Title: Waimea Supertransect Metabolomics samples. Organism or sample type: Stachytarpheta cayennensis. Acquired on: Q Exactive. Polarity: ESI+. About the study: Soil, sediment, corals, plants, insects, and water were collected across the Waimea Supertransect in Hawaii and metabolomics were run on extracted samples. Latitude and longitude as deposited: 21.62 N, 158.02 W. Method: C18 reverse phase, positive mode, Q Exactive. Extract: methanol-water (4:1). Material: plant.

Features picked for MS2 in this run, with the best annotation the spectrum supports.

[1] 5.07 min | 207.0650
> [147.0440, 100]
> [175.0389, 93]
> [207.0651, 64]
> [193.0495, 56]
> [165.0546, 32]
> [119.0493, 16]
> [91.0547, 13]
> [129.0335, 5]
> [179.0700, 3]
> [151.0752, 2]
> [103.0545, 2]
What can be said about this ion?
The ion is C11H11O4+.
Fragment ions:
  207.0651: C11H11O4+ precursor
  193.0495: C10H9O4+
  175.0389: C10H7O3+
  165.0546: C9H9O3+
  147.0440: C9H7O2+
  129.0335: C9H5O+
  119.0493: C8H7O+
  91.0547: C7H7+

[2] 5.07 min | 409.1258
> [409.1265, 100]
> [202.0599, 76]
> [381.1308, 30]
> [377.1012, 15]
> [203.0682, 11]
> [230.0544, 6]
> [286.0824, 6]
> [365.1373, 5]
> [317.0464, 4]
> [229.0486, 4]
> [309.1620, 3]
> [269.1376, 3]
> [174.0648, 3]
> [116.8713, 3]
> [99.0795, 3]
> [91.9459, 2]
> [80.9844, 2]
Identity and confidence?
Ion C21H22NaO7+, likely [M+Na]+ of C21H22O7; structure open.
Fragment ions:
  409.1265: C21H22NaO7+ precursor
  381.1308: C20H22NaO6+
  377.1012: C20H18NaO6+
  365.1373: C20H22NaO5+
  203.0682: C10H12NaO3+
  202.0599: C10H11NaO3+•

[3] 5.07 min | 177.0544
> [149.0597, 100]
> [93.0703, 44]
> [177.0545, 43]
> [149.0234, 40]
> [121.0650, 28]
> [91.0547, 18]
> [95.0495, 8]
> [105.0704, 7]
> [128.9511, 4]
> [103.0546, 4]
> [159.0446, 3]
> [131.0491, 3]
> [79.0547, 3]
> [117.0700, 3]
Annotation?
The ion is C10H9O3+. Likely class: Benzofurans. Possibly formed in the source.
Fragment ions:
  177.0545: C10H9O3+ precursor
  149.0597: C9H9O2+
  149.0234: C8H5O3+
  121.0650: C8H9O+
  105.0704: C8H9+
  95.0495: C6H7O+
  93.0703: C7H9+
  91.0547: C7H7+

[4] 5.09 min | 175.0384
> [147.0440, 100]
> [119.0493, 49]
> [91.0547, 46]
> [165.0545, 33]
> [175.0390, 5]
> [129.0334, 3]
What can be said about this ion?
The ion is C10H7O3+.
Fragment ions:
  175.0390: C10H7O3+ precursor
  147.0440: C9H7O2+
  119.0493: C8H7O+
  91.0547: C7H7+

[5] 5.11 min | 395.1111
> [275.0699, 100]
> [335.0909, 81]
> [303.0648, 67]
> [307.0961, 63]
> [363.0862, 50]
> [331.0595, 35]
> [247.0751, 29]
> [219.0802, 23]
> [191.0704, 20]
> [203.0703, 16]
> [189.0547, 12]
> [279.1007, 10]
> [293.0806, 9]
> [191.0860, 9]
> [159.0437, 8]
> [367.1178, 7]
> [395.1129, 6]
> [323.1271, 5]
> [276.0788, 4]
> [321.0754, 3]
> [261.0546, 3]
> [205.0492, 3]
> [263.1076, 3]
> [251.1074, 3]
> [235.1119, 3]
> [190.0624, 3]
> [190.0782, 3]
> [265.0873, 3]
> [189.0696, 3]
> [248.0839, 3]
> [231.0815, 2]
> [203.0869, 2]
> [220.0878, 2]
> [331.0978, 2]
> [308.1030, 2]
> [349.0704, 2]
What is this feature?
The ion is C22H19O7+.
Fragment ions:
  395.1129: C22H19O7+ precursor
  367.1178: C21H19O6+
  363.0862: C21H15O6+
  335.0909: C20H15O5+
  307.0961: C19H15O4+
  303.0648: C19H11O4+
  293.0806: C18H13O4+
  275.0699: C18H11O3+
  247.0751: C17H11O2+
  219.0802: C16H11O+
  203.0703: C12H11O3+
  191.0860: C15H11+
  191.0704: C11H11O3+
  189.0547: C11H9O3+
  159.0437: C10H7O2+

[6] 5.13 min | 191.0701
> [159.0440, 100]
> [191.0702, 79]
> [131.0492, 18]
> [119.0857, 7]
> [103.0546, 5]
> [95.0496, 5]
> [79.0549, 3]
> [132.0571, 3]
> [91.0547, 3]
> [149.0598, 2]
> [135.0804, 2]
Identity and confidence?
Level 3: related to the [M+H-H2O]+ ion of Sinapyl alcohol, COc1cc(C=CCO)cc(OC)c1O, with -H2 (-2.0157 Da). Ion formula C11H11O3+. Treat the relationship as a lead only. Possibly an in-source product of 5.
Fragment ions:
  191.0702: C11H11O3+ precursor
  159.0440: C10H7O2+
  149.0598: C9H9O2+
  135.0804: C9H11O+
  131.0492: C9H7O+
  119.0857: C9H11+
  103.0546: C8H7+
  95.0496: C6H7O+
  91.0547: C7H7+
  79.0549: C6H7+

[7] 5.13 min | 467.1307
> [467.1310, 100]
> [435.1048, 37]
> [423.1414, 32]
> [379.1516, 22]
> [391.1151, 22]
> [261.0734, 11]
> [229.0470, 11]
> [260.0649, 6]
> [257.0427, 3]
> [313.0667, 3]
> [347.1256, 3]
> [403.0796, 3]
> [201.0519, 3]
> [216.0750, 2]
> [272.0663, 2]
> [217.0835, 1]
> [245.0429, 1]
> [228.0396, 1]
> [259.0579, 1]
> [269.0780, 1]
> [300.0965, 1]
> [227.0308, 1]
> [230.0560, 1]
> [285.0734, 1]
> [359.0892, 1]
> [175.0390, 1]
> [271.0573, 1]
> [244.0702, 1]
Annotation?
Ion C23H24NaO9+, likely [M+Na]+ of C23H24O9; structure open.
Fragment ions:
  467.1310: C23H24NaO9+ precursor
  435.1048: C22H20NaO8+
  423.1414: C22H24NaO7+
  391.1151: C21H20NaO6+
  379.1516: C21H24NaO5+
  347.1256: C20H20NaO4+
  261.0734: C12H14NaO5+
  257.0427: C12H10NaO5+
  229.0470: C11H10NaO4+
  201.0519: C10H10NaO3+

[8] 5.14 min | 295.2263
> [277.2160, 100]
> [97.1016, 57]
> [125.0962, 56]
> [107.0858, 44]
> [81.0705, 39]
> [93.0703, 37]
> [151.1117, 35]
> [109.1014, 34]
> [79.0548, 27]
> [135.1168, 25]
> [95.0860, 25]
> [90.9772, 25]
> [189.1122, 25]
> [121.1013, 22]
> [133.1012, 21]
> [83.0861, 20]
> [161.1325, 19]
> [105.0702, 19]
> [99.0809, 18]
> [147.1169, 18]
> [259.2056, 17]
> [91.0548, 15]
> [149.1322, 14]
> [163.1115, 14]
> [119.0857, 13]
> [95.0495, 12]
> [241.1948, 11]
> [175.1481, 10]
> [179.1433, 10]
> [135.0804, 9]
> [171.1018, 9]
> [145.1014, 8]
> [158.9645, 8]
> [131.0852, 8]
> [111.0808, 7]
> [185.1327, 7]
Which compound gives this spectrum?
The ion is C18H31O3+.
Fragment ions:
  277.2160: C18H29O2+
  259.2056: C18H27O+
  241.1948: C18H25+
  179.1433: C12H19O+
  175.1481: C13H19+
  171.1018: C9H15O3+
  163.1115: C11H15O+
  161.1325: C12H17+
  151.1117: C10H15O+
  149.1322: C11H17+
  147.1169: C11H15+
  145.1014: C11H13+
  135.1168: C10H15+
  135.0804: C9H11O+
  133.1012: C10H13+
  131.0852: C10H11+
  125.0962: C8H13O+
  121.1013: C9H13+
  119.0857: C9H11+
  111.0808: C7H11O+
  109.1014: C8H13+
  107.0858: C8H11+
  105.0702: C8H9+
  99.0809: C6H11O+
  97.1016: C7H13+
  95.0860: C7H11+
  95.0495: C6H7O+
  93.0703: C7H9+
  91.0548: C7H7+
  83.0861: C6H11+
  81.0705: C6H9+
  79.0548: C6H7+

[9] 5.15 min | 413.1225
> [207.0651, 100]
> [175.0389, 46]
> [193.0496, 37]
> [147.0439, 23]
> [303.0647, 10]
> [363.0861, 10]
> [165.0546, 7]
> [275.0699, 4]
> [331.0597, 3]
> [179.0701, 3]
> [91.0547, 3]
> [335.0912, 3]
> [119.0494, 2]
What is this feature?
Tentative composition C22H21O8+.
Fragment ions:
  363.0861: C21H15O6+
  303.0647: C19H11O4+
  207.0651: C11H11O4+
  193.0496: C10H9O4+
  175.0389: C10H7O3+
  165.0546: C9H9O3+
  147.0439: C9H7O2+

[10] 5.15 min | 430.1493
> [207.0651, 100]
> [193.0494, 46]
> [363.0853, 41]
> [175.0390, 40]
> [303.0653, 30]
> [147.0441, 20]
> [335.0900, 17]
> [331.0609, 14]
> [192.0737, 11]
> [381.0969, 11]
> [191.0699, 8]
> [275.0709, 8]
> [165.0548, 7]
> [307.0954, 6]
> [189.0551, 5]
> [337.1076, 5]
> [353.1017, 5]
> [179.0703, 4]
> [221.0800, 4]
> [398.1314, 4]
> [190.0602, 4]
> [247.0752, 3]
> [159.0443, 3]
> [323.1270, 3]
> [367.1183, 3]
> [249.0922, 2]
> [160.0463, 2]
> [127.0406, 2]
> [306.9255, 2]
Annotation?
The ion is C22H24NO8+.
Fragment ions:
  381.0969: C21H17O7+
  353.1017: C20H17O6+
  337.1076: C20H17O5+
  331.0609: C20H11O5+
  303.0653: C19H11O4+
  207.0651: C11H11O4+
  193.0494: C10H9O4+
  191.0699: C11H11O3+
  189.0551: C11H9O3+
  179.0703: C10H11O3+
  175.0390: C10H7O3+
  165.0548: C9H9O3+
  147.0441: C9H7O2+

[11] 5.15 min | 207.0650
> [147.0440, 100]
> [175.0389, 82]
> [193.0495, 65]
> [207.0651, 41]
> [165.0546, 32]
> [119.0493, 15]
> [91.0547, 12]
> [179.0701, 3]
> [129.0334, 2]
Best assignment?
The ion is C11H11O4+.
Fragment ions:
  207.0651: C11H11O4+ precursor
  193.0495: C10H9O4+
  175.0389: C10H7O3+
  165.0546: C9H9O3+
  147.0440: C9H7O2+
  119.0493: C8H7O+
  91.0547: C7H7+

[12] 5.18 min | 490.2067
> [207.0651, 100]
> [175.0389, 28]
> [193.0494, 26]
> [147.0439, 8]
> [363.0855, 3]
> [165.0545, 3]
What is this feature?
Tentative composition C25H32NO9+.
Fragment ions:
  207.0651: C11H11O4+
  193.0494: C10H9O4+
  175.0389: C10H7O3+
  147.0439: C9H7O2+

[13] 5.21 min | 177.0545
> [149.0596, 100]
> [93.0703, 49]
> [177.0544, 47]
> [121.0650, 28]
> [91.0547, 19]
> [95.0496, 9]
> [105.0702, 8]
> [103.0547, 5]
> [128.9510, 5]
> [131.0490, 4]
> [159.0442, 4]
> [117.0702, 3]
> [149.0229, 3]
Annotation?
The ion is C10H9O3+. Likely class: Benzofurans.
Fragment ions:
  177.0544: C10H9O3+ precursor
  149.0596: C9H9O2+
  121.0650: C8H9O+
  105.0702: C8H9+
  103.0547: C8H7+
  95.0496: C6H7O+
  93.0703: C7H9+
  91.0547: C7H7+

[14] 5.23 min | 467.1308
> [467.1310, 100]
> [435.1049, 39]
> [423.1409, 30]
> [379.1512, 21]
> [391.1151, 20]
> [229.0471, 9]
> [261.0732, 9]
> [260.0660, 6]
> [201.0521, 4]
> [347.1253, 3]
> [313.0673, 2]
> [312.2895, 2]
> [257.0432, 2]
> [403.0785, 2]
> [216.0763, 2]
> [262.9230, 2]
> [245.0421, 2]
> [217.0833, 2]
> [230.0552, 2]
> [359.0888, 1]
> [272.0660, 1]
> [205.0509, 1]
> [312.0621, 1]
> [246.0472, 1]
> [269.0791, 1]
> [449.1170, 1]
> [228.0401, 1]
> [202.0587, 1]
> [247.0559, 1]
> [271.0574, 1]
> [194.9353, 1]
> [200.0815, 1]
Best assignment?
Ion C23H24NaO9+, likely [M+Na]+ of C23H24O9; structure open.
Fragment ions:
  467.1310: C23H24NaO9+ precursor
  435.1049: C22H20NaO8+
  423.1409: C22H24NaO7+
  391.1151: C21H20NaO6+
  379.1512: C21H24NaO5+
  347.1253: C20H20NaO4+
  261.0732: C12H14NaO5+
  260.0660: C12H13NaO5+•
  257.0432: C12H10NaO5+
  245.0421: C11H10NaO5+
  229.0471: C11H10NaO4+
  217.0833: C11H14NaO3+
  201.0521: C10H10NaO3+

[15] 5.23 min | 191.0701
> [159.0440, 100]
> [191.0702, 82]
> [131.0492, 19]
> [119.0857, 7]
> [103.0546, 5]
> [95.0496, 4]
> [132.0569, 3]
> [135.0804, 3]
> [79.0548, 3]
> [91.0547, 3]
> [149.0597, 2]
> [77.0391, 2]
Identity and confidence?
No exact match. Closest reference: Sinapyl alcohol, COc1cc(C=CCO)cc(OC)c1O ([M+H-H2O]+ 193.0859), shifted by -2.0157 (-H2). That gives C11H11O3+. The formula is firmer than the structure.
Fragment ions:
  191.0702: C11H11O3+ precursor
  159.0440: C10H7O2+
  149.0597: C9H9O2+
  135.0804: C9H11O+
  131.0492: C9H7O+
  119.0857: C9H11+
  103.0546: C8H7+
  95.0496: C6H7O+
  91.0547: C7H7+
  79.0548: C6H7+
  77.0391: C6H5+

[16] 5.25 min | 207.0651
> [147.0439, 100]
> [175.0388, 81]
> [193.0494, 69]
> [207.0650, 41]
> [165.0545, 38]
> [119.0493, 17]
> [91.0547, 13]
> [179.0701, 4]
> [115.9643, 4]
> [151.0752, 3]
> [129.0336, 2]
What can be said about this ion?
The ion is C11H11O4+.
Fragment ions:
  207.0650: C11H11O4+ precursor
  193.0494: C10H9O4+
  179.0701: C10H11O3+
  175.0388: C10H7O3+
  165.0545: C9H9O3+
  147.0439: C9H7O2+
  119.0493: C8H7O+
  91.0547: C7H7+

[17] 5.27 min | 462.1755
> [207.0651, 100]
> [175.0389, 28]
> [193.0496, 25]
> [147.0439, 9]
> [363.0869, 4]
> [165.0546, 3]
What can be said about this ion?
Tentative composition C23H28NO9+.
Fragment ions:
  207.0651: C11H11O4+
  193.0496: C10H9O4+
  175.0389: C10H7O3+
  147.0439: C9H7O2+

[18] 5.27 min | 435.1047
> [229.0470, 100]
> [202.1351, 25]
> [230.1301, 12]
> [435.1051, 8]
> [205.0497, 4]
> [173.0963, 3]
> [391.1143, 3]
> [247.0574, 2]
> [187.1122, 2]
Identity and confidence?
Tentative composition C22H20NaO8+.
Fragment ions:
  435.1051: C22H20NaO8+ precursor
  229.0470: C11H10NaO4+
  205.0497: C11H9O4+
